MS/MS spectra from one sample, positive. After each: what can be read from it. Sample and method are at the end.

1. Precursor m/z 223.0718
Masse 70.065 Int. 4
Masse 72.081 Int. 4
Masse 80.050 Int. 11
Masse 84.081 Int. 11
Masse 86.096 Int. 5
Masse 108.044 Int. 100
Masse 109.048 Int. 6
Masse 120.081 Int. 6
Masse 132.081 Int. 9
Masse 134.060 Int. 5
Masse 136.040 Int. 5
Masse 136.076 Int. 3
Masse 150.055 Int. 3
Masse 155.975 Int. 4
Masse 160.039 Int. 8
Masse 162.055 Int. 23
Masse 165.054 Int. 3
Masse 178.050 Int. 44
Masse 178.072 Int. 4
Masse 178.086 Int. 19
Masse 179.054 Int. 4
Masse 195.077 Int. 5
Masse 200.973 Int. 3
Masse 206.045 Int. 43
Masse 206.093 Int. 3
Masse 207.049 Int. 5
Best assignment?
Likely formula C10H10N2O4 ([M+H]+, ion C10H11N2O4+). Retention 0.5 min.
Annotated peaks: 80.050 C5H6N+; 108.044 C6H6NO+; 120.081 C8H10N+; 132.081 C9H10N+ loss of CHNO4; 134.060 C8H8NO+ loss of C2H3NO3; 136.040 C7H6NO2+ loss of C3H5NO2; 160.039 C9H6NO2+ loss of CH5NO2; 162.055 C9H8NO2+ loss of CH3NO2; 178.050 C9H8NO3+ loss of CH3NO; 195.077 C9H11N2O3+ loss of CO; 206.045 C10H8NO4+ loss of NH3

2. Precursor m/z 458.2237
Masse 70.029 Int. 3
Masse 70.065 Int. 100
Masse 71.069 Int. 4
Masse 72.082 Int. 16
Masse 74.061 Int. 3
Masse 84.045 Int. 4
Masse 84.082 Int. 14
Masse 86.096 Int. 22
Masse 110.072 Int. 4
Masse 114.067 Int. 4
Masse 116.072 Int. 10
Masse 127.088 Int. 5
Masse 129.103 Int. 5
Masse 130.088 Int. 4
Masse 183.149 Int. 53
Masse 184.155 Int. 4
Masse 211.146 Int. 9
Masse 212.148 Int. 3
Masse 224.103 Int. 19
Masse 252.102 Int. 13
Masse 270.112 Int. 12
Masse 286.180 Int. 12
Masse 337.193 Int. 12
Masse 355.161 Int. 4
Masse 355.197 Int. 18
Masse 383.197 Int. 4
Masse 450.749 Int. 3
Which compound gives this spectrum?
Likely formula C19H31N5O8 ([M+H]+, ion C19H32N5O8+). Class: Polypeptides. Retention 1.4 min.
Annotated peaks: 70.065 C4H8N+; 72.082 C4H10N+; 84.082 C5H10N+; 86.096 C5H12N+; 114.067 C4H8N3O+; 116.072 C5H10NO2+; 127.088 C6H11N2O+; 129.103 C6H13N2O+; 183.149 C10H19N2O+; 211.146 C16H19+; 224.103 C10H14N3O3+; 252.102 C16H14NO2+; 270.112 C16H16NO3+; 355.161 C15H23N4O6+; 355.197 C16H27N4O5+

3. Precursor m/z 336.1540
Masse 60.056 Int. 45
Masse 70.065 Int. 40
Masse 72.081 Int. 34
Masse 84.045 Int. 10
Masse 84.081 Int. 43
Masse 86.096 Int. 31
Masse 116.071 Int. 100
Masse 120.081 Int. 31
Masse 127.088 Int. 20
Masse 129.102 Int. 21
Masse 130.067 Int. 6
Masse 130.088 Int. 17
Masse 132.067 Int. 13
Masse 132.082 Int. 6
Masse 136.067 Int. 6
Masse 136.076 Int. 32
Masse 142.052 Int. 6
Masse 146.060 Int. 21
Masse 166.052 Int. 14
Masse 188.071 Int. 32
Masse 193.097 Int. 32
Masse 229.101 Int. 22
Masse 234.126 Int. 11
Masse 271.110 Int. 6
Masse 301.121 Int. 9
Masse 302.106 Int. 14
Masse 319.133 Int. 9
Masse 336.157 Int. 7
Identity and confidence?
Likely formula C16H21N3O5 ([M+H]+, ion C16H22N3O5+). Retention 1.2 min.
Annotated peaks: 70.065 C4H8N+; 72.081 C4H10N+; 84.045 C4H6NO+; 84.081 C5H10N+; 86.096 C5H12N+; 116.071 C5H10NO2+; 120.081 C8H10N+; 129.102 C6H13N2O+; 136.076 C8H10NO+; 146.060 C9H8NO+; 188.071 C11H10NO2+; 193.097 C10H13N2O2+; 271.110 C15H15N2O3+ loss of CH7NO2; 301.121 C16H17N2O4+ loss of H2O + NH3; 336.157 precursor
Structure candidates for C16H21N3O5 [M+H]+, most likely first: NCC(=O)NC(Cc1ccccc1)C(=O)N1CC(O)CC1C(=O)O (in silico) 0.07; NC(Cc1ccccc1)C(=O)NCC(=O)N1CC(O)CC1C(=O)O (in silico) 0.05; something else 0.88

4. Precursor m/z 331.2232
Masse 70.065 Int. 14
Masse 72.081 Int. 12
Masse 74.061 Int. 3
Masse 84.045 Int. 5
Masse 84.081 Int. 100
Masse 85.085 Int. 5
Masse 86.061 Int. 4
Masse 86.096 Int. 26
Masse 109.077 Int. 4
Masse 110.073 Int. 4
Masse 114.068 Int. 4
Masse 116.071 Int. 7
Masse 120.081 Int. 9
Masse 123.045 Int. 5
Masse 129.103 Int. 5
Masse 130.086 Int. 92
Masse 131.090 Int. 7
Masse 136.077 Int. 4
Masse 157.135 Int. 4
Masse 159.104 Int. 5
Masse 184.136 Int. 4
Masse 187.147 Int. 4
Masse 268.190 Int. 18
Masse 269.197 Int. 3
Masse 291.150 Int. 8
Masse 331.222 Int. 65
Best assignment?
Likely formula C16H30N2O5 ([M+H]+, ion C16H31N2O5+). Class: Carboxylic acids and derivatives. Retention 1.5 min.
Annotated peaks: 70.065 C4H8N+; 72.081 C4H10N+; 84.045 C4H6NO+; 84.081 C5H10N+; 86.096 C5H12N+; 116.071 C5H10NO2+; 120.081 C8H10N+; 123.045 C7H7O2+; 129.103 C6H13N2O+; 130.086 C6H12NO2+; 268.190 C15H26NO3+ loss of CH5NO2; 331.222 precursor
Structure candidates for C16H30N2O5 [M+H]+, most likely first: NC(CCCCNC(=O)CCCCCCCCC(=O)O)C(=O)O (in silico) 0.12; NCCCCC(NC(=O)CCCCCCCCC(=O)O)C(=O)O (in silico) 0.07; something else 0.81

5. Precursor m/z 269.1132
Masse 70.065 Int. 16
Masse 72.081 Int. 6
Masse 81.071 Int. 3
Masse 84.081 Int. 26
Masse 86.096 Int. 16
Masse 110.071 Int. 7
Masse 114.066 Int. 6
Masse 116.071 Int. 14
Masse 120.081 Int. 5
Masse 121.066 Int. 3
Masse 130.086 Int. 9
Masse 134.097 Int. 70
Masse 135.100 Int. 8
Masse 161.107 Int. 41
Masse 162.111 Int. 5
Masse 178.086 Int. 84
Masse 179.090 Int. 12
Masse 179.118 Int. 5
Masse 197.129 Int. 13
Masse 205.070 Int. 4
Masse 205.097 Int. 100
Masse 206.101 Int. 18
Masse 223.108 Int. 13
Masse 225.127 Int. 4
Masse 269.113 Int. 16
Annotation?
Likely formula C12H16N2O5 ([M+H]+, ion C12H17N2O5+). Retention 1.8 min.
Annotated peaks: 70.065 C4H8N+; 72.081 C4H10N+; 84.081 C5H10N+; 86.096 C5H12N+; 116.071 C5H10NO2+; 120.081 C8H10N+; 130.086 C6H12NO2+; 134.097 C9H12N+; 161.107 C10H13N2+; 178.086 C10H12NO2+ loss of C2H5NO3; 179.118 C10H15N2O+ loss of C2H2O4; 197.129 C10H17N2O2+ loss of C2O3; 205.097 C11H13N2O2+ loss of CH2O2 + H2O; 223.108 C11H15N2O3+ loss of CH2O2; 269.113 precursor
Structure candidates for C12H16N2O5 [M+H]+, most likely first: NC(CCCCn1c(C=O)ccc1C(=O)O)C(=O)O (in silico) 0.18; something else 0.82

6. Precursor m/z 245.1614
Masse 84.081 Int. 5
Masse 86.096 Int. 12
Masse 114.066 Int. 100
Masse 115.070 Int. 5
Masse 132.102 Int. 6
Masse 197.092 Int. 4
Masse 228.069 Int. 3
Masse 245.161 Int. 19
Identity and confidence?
Likely formula C10H20N4O3 ([M+H]+, ion C10H21N4O3+). Retention 1.2 min.
Annotated peaks: 84.081 C5H10N+; 86.096 C5H12N+; 114.066 C4H8N3O+; 132.102 C6H14NO2+; 245.161 precursor
Structure candidates for C10H20N4O3 [M+H]+, most likely first: CCC(C)C(NC(=O)CN(C)C(=N)N)C(=O)O 0.11; CC(C)CC(NC(=O)CN(C)C(=N)N)C(=O)O 0.10; something else 0.79

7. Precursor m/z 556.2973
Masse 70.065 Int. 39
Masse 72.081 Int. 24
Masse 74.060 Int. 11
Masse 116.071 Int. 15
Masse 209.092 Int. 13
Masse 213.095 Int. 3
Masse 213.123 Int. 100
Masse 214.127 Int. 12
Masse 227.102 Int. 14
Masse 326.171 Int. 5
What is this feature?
Likely formula C25H41N5O9 ([M+H]+, ion C25H42N5O9+). Class: Polypeptides. Retention 1.8 min.
Annotated peaks: 70.065 C4H8N+; 72.081 C4H10N+; 74.060 C3H8NO+; 116.071 C5H10NO2+; 209.092 C10H13N2O3+; 213.123 C10H17N2O3+; 227.102 C10H15N2O4+; 326.171 C15H24N3O5+
Structure candidates for C25H41N5O9 [M+H]+, most likely first: CC(=O)NC(C(=O)NC(C(=O)NC(C(=O)N1CCCC1C(=O)N1CCCC1C(=O)O)C(C)C)C(C)O)C(C)O (in silico) 0.20; something else 0.80

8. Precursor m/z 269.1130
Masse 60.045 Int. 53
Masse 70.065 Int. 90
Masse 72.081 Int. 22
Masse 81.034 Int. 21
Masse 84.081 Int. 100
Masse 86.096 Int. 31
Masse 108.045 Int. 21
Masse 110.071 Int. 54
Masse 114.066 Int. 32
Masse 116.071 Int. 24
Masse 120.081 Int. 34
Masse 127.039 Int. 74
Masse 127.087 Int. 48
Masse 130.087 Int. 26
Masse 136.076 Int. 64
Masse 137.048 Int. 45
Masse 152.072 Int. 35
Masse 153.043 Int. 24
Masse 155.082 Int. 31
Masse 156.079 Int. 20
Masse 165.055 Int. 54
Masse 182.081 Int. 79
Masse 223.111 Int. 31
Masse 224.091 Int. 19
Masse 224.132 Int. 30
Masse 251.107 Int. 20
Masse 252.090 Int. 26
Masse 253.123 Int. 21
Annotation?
Unassigned. Retention 0.6 min.

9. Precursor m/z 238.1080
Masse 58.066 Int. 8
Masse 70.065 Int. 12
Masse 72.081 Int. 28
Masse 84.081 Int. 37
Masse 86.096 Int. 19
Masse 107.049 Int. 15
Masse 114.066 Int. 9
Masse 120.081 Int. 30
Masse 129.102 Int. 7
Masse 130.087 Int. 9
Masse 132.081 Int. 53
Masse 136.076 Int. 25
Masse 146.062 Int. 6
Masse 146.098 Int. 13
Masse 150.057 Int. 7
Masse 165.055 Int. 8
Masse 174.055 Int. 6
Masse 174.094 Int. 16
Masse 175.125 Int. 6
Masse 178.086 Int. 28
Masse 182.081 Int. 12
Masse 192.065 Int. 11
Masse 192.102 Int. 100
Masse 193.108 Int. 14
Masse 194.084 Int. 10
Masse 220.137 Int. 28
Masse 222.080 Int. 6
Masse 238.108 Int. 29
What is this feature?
Likely formula C12H15NO4 ([M+H]+, ion C12H16NO4+). Retention 0.6 min.
Annotated peaks: 58.066 C3H8N+; 70.065 C4H8N+; 72.081 C4H10N+; 84.081 C5H10N+; 86.096 C5H12N+; 107.049 C7H7O+; 120.081 C8H10N+; 130.087 C6H12NO2+; 132.081 C9H10N+; 136.076 C8H10NO+; 165.055 C9H9O3+ loss of C3H7NO; 174.055 C10H8NO2+ loss of C2H8O2; 178.086 C10H12NO2+ loss of C2H4O2; 182.081 C9H12NO3+ loss of C3H4O; 192.065 C10H10NO3+ loss of C2H6O; 192.102 C11H14NO2+ loss of CH2O2; 238.108 precursor
Structure candidates for C12H15NO4 [M+H]+, most likely first: 2-[(2-methoxyacetyl)amino]-3-phenylpropanoic acid, COCC(=O)NC(Cc1ccccc1)C(=O)O 0.10; 2-(2-carboxyethylamino)-3-phenylpropanoic acid, O=C(O)CCNC(Cc1ccccc1)C(=O)O (in silico) 0.05; something else 0.85

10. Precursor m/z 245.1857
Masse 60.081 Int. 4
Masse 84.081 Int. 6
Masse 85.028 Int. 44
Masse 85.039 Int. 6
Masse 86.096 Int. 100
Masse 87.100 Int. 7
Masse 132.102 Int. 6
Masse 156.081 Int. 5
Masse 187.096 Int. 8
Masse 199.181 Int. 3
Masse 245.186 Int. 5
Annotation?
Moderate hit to Leucylleucine, CC(C)CC(N)C(=O)NC(CC(C)C)C(=O)O; C12H24N2O3 as [M+H]+. The formula is firmer than the structure. The isomer H-Leu-Ile-OH (CCC(C)C(NC(=O)C(N)CC(C)C)C(=O)O) fits about as well. Retention 1.7 min.
Annotated peaks: 84.081 C5H10N+; 85.039 C3H5N2O+; 86.096 C5H12N+; 132.102 C6H14NO2+; 199.181 C11H23N2O+ loss of CH2O2; 245.186 precursor

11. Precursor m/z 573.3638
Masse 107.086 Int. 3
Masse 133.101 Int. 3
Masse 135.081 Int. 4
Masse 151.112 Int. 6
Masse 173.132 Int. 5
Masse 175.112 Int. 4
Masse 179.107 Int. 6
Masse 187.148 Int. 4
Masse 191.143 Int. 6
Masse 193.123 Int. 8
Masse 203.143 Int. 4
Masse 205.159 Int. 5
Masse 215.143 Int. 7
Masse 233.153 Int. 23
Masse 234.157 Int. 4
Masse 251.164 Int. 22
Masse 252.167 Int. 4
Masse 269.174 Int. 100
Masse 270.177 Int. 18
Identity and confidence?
Composition C30H53O10+; not identified further. Retention 2.0 min.
Annotated peaks: 135.081 C9H11O+; 151.112 C10H15O+; 173.132 C13H17+; 175.112 C12H15O+; 179.107 C11H15O2+; 191.143 C13H19O+; 193.123 C12H17O2+; 205.159 C14H21O+; 215.143 C15H19O+; 233.153 C15H21O2+; 251.164 C15H23O3+; 269.174 C15H25O4+

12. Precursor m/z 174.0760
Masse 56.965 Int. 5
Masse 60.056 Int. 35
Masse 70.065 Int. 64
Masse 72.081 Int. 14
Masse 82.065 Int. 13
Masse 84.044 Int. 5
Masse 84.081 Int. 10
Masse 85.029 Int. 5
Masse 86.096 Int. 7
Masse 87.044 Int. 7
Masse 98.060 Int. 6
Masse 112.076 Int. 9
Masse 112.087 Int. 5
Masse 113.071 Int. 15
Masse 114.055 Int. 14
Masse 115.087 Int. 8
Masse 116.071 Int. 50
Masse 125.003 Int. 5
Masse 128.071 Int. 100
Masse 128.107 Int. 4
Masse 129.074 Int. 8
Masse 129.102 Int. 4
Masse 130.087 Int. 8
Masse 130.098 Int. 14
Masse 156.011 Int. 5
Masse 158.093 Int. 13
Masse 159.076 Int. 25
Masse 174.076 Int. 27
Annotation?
Likely formula C7H11NO4 ([M+H]+, ion C7H12NO4+). Retention 0.8 min.
Annotated peaks: 70.065 C4H8N+; 72.081 C4H10N+; 82.065 C5H8N+ loss of C2H4O4; 84.044 C4H6NO+ loss of C3H6O3; 84.081 C5H10N+ loss of C2H2O4; 85.029 C4H5O2+ loss of C3H7NO2; 86.096 C5H12N+ loss of C2O4; 87.044 C4H7O2+ loss of C3H5NO2; 98.060 C5H8NO+ loss of C2H4O3; 112.076 C6H10NO+ loss of CH2O3; 114.055 C5H8NO2+ loss of C2H4O2; 116.071 C5H10NO2+ loss of C2H2O2; 128.071 C6H10NO2+ loss of CH2O2; 130.087 C6H12NO2+ loss of CO2; 174.076 precursor

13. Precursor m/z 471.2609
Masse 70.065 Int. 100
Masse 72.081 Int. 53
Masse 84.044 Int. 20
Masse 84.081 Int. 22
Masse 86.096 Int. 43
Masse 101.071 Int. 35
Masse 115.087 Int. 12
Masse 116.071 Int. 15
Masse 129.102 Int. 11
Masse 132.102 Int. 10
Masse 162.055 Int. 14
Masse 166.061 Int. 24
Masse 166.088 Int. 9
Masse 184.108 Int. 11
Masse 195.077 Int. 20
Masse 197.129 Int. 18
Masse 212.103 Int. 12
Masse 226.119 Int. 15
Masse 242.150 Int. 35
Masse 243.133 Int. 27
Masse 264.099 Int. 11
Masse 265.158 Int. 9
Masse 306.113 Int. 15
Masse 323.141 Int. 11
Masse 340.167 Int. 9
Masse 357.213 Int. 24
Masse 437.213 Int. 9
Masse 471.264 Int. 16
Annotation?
Likely formula C20H34N6O7 ([M+H]+, ion C20H35N6O7+). Retention 1.8 min.
Annotated peaks: 70.065 C4H8N+; 72.081 C4H10N+; 84.044 C4H6NO+; 84.081 C5H10N+; 86.096 C5H12N+; 101.071 C4H9N2O+; 115.087 C5H11N2O+; 116.071 C5H10NO2+; 129.102 C6H13N2O+; 132.102 C6H14NO2+; 162.055 C9H8NO2+; 166.061 C7H8N3O2+; 184.108 C8H14N3O2+; 195.077 C9H11N2O3+; 197.129 C10H17N2O2+; 212.103 C9H14N3O3+; 226.119 C10H16N3O3+; 242.150 C11H20N3O3+; 243.133 C11H19N2O4+; 264.099 C12H14N3O4+; 340.167 C19H22N3O3+; 357.213 C16H29N4O5+; 437.213 C19H29N6O6+ loss of CH6O
Structure candidates for C20H34N6O7 [M+H]+, most likely first: CC(C)CC(NC(=O)C(CCC(N)=O)NC(=O)C1CCCN1C(=O)C(N)CC(N)=O)C(=O)O (in silico) 0.09; CCC(C)C(NC(=O)C(CCC(N)=O)NC(=O)C1CCCN1C(=O)C(N)CC(N)=O)C(=O)O (in silico) 0.04; something else 0.87

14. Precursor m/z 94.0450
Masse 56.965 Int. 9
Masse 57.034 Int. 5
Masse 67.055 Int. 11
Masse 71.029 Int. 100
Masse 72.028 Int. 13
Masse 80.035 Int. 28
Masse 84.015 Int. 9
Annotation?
Unassigned. Retention 1.5 min.

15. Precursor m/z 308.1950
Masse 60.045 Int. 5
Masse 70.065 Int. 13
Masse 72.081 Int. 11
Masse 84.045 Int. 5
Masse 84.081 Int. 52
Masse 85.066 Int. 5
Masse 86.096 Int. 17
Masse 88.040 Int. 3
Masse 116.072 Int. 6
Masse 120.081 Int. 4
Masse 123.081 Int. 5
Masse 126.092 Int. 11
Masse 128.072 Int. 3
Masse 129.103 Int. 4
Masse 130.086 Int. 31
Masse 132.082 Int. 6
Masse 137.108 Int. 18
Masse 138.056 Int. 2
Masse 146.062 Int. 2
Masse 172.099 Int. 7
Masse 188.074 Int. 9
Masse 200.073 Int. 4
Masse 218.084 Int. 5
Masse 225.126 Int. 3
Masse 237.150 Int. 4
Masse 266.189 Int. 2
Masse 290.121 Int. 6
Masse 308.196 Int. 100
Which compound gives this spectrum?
Composition C16H26N3O3+; not identified further. Class: Carboxylic acids and derivatives. Retention 0.9 min.
Annotated peaks: 60.045 C2H6NO+; 70.065 C4H8N+; 72.081 C4H10N+; 84.045 C4H6NO+; 84.081 C5H10N+; 85.066 C5H9O+; 86.096 C5H12N+; 88.040 C3H6NO2+; 116.072 C5H10NO2+; 120.081 C8H10N+; 123.081 C8H11O+; 126.092 C7H12NO+; 128.072 C6H10NO2+; 129.103 C6H13N2O+; 130.086 C6H12NO2+; 137.108 C8H13N2+; 138.056 C7H8NO2+; 237.150 C14H21O3+ loss of C2H5N3; 308.196 precursor
Structure candidates for C16H25N3O3 [M+H]+, most likely first: CC(=O)NC(CCCCn1c(C)nc2c1CCCC2)C(=O)O (in silico) 0.09; CC(=O)NC(CCCCn1ccnc1C1CCCC1)C(=O)O (in silico) 0.04; something else 0.87

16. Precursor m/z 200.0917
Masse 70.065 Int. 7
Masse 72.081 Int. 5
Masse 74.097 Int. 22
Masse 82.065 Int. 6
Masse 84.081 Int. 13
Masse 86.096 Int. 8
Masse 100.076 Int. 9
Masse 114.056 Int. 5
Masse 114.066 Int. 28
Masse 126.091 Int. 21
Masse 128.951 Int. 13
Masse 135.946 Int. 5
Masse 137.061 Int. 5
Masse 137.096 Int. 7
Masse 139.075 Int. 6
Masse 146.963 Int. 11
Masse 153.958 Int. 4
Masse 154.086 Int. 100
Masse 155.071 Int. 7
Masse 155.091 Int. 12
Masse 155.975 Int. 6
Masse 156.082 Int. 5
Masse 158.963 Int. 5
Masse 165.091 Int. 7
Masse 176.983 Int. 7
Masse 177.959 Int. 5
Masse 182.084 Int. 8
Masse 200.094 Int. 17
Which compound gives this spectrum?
Composition C9H14NO4+; not identified further. Retention 1.1 min.
Annotated peaks: 70.065 C4H8N+; 72.081 C4H10N+; 82.065 C5H8N+; 84.081 C5H10N+; 86.096 C5H12N+; 100.076 C5H10NO+; 114.056 C5H8NO2+ loss of C4H6O2; 126.091 C7H12NO+ loss of C2H2O3; 139.075 C8H11O2+ loss of CH3NO2; 154.086 C8H12NO2+ loss of CH2O2; 155.071 C8H11O3+ loss of CH3NO; 200.094 precursor
Structure candidates for C9H13NO4 [M+H]+, most likely first: 1-(2-oxopropanoyl)piperidine-2-carboxylic acid, CC(=O)C(=O)N1CCCCC1C(=O)O 0.14; something else 0.86

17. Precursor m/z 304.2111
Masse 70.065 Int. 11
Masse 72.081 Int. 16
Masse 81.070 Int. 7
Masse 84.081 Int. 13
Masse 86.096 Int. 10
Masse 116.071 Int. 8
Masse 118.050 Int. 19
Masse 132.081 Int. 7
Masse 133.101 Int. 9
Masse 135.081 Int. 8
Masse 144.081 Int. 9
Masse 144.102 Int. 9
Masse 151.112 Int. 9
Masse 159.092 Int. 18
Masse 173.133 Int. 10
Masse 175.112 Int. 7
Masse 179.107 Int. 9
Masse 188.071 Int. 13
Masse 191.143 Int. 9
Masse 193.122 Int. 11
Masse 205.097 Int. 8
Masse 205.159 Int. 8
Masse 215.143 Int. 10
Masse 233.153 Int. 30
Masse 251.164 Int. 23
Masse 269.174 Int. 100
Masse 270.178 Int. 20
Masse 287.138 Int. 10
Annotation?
Likely formula C15H26O5 ([M+NH4]+, ion C15H30NO5+). Retention 2.0 min.
Annotated peaks: 81.070 C6H9+; 133.101 C10H13+; 135.081 C9H11O+; 151.112 C10H15O+; 173.133 C13H17+; 175.112 C12H15O+; 191.143 C13H19O+; 193.122 C12H17O2+; 205.159 C14H21O+ loss of CH9NO4; 215.143 C15H19O+ loss of H11NO4; 233.153 C15H21O2+ loss of H9NO3; 251.164 C15H23O3+ loss of 2 H2O + NH3; 269.174 C15H25O4+ loss of H2O + NH3

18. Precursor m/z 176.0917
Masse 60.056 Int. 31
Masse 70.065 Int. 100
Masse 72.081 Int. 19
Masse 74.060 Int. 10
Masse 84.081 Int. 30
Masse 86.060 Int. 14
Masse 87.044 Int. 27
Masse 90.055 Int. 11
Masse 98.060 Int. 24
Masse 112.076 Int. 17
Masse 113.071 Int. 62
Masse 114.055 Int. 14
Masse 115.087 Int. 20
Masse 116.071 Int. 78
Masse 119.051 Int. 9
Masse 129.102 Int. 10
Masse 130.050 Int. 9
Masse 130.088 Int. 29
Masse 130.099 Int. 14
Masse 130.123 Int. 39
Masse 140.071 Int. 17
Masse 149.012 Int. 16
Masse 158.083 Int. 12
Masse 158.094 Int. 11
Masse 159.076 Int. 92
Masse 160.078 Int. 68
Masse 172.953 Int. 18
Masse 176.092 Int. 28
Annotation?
Likely formula C7H13NO4 ([M+H]+, ion C7H14NO4+). Retention 0.5 min.
Annotated peaks: 70.065 C4H8N+; 72.081 C4H10N+; 74.060 C3H8NO+; 84.081 C5H10N+ loss of C2H4O4; 86.060 C4H8NO+ loss of C3H6O3; 87.044 C4H7O2+ loss of C3H7NO2; 90.055 C3H8NO2+ loss of C4H6O2; 98.060 C5H8NO+ loss of C2H6O3; 112.076 C6H10NO+ loss of CH2O2 + H2O; 114.055 C5H8NO2+ loss of C2H6O2; 116.071 C5H10NO2+ loss of C2H4O2; 130.050 C5H8NO3+ loss of C2H6O; 140.071 C7H10NO2+ loss of 2 H2O; 176.092 precursor
Structure candidates for C7H13NO4 [M+H]+, most likely first: CC(CC(=O)O)NC(C)C(=O)O 0.24; Spermidic acid, O=C(O)CCCNCCC(=O)O 0.11; something else 0.65

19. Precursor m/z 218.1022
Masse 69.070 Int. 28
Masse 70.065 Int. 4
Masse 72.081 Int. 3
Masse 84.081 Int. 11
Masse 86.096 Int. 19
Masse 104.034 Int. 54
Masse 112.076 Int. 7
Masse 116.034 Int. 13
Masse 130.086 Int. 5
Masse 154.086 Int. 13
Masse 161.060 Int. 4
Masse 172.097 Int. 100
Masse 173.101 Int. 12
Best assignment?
Likely formula C9H15NO5 ([M+H]+, ion C9H16NO5+). Class: Carboxylic acids and derivatives. Retention 1.9 min.
Annotated peaks: 69.070 C5H9+; 84.081 C5H10N+; 86.096 C5H12N+; 104.034 C3H6NO3+; 112.076 C6H10NO+; 116.034 C4H6NO3+; 130.086 C6H12NO2+ loss of C3H4O3; 154.086 C8H12NO2+ loss of CH2O2 + H2O; 172.097 C8H14NO3+ loss of CH2O2
Structure candidates for C9H15NO5 [M+H]+, most likely first: 2-[(2-carboxyacetyl)amino]-3-methylpentanoic acid, CCC(C)C(NC(=O)CC(=O)O)C(=O)O (in silico) 0.19; something else 0.81

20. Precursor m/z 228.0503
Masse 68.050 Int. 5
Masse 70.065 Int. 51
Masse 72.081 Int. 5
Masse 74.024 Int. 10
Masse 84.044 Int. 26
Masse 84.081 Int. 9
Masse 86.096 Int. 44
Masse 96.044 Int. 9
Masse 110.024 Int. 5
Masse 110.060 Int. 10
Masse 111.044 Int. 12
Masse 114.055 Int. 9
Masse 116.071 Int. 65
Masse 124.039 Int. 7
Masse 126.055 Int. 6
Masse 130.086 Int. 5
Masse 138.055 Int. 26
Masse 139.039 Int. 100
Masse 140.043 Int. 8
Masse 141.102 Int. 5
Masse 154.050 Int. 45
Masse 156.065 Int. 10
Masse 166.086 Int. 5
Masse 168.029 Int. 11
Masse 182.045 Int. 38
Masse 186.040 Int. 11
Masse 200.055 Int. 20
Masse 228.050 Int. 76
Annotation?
Best ion formula, uncertain: C9H10NO6+. Retention 0.7 min.
Annotated peaks: 68.050 C4H6N+; 74.024 C2H4NO2+; 84.044 C4H6NO+; 96.044 C5H6NO+; 110.024 C5H4NO2+; 110.060 C6H8NO+; 111.044 C6H7O2+; 114.055 C5H8NO2+; 124.039 C6H6NO2+; 126.055 C6H8NO2+; 138.055 C7H8NO2+ loss of C2H2O4; 139.039 C7H7O3+ loss of C2H3NO3; 154.050 C7H8NO3+ loss of C2H2O3; 156.065 C7H10NO3+ loss of C2O3; 168.029 C7H6NO4+ loss of C2H4O2; 182.045 C8H8NO4+ loss of CH2O2; 186.040 C7H8NO5+ loss of C2H2O; 200.055 C8H10NO5+ loss of CO; 228.050 precursor

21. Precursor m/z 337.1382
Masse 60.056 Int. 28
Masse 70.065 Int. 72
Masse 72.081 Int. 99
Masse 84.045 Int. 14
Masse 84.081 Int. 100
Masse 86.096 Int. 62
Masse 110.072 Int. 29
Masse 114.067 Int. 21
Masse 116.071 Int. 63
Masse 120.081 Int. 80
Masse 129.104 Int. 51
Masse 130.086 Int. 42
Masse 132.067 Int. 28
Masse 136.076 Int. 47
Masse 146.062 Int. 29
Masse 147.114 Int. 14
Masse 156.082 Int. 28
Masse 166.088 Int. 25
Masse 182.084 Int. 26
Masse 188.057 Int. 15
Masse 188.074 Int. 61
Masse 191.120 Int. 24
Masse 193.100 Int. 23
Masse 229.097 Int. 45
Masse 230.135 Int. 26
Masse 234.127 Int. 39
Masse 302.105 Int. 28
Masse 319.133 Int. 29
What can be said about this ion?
Likely formula C16H20N2O6 ([M+H]+, ion C16H21N2O6+). Retention 1.3 min.
Annotated peaks: 70.065 C4H8N+; 72.081 C4H10N+; 84.045 C4H6NO+; 84.081 C5H10N+; 86.096 C5H12N+; 116.071 C5H10NO2+; 120.081 C8H10N+; 130.086 C6H12NO2+; 136.076 C8H10NO+; 147.114 C6H15N2O2+; 156.082 C11H10N+; 193.100 C15H13+; 229.097 C13H13N2O2+

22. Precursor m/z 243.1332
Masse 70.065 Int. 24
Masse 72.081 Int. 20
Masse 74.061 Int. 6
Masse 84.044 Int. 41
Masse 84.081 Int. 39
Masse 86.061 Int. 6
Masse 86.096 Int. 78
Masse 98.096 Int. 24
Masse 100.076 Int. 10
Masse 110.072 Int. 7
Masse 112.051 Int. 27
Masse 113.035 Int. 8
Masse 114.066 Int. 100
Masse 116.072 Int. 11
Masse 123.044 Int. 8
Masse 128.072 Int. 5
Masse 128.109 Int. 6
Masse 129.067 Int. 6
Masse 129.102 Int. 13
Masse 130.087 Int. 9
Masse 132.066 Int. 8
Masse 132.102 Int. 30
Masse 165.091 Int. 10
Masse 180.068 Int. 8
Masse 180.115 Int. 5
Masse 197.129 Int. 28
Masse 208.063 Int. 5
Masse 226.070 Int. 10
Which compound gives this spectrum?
Composition C11H19N2O4+; not identified further. Retention 0.8 min.
Annotated peaks: 70.065 C4H8N+; 72.081 C4H10N+; 74.061 C3H8NO+; 84.044 C4H6NO+; 84.081 C5H10N+; 86.061 C4H8NO+; 86.096 C5H12N+; 98.096 C6H12N+; 100.076 C5H10NO+; 113.035 C4H5N2O2+; 123.044 C7H7O2+; 129.067 C5H9N2O2+; 129.102 C6H13N2O+; 130.087 C6H12NO2+; 132.066 C5H10NO3+; 132.102 C6H14NO2+; 165.091 C10H13O2+ loss of CH6N2O2; 197.129 C10H17N2O2+ loss of CH2O2

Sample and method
Organism or sample type: Mus musculus
Mass spectrometer: Q-Exactive
Preparation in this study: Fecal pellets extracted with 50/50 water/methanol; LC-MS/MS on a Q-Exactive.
Sample: time: collection 1; extract: 50/50 water/methanol; latitude and longitude as deposited: 32.84 N, 117.26 W; cage: 12; treatment: room air control; medium: high-fat diet; setting: On counter; dose: 4 weeks; genotype: LDLR knockout; material: feces
Project: Mouse Fecal Metabolites
